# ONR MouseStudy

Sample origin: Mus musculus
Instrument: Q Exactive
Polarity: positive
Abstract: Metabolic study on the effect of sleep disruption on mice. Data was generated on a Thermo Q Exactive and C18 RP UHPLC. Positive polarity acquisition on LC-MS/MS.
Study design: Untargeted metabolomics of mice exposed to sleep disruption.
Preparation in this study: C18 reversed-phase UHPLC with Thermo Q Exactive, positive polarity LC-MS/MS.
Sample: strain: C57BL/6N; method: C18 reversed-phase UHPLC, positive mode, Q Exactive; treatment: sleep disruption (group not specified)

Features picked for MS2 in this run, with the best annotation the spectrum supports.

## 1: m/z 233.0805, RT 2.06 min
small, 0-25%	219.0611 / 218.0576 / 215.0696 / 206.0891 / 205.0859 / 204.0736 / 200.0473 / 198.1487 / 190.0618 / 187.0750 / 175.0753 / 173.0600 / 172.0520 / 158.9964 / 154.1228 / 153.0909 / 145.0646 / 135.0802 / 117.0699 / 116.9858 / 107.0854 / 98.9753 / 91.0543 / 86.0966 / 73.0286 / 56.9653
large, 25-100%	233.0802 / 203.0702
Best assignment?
Level 4: C13H13O4+.

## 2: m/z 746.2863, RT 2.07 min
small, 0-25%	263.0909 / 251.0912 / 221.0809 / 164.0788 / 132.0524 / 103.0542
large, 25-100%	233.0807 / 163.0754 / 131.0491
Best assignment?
Peaks explained: 263.0909 C14H15O5+, 251.0912 C13H15O5+, 233.0807 C13H13O4+, 163.0754 C10H11O2+, 131.0491 C9H7O+, 103.0542 C8H7+. Likely formula C33H44O18 ([M+NH4]+, ion C33H48NO18+). Likely class: Lignan glycosides.

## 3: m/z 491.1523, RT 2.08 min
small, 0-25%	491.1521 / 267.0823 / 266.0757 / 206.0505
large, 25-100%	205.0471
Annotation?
Likely formula C22H28O11 ([M+Na]+, ion C22H28NaO11+).
Candidates for C22H28O11 [M+Na]+, with the chance of each: 19% COc1cc(C(=O)C(CO)Oc2c(OC)cc(C(O)C(O)CO)cc2OC)cc(OC)c1O (in silico) | 81% not listed
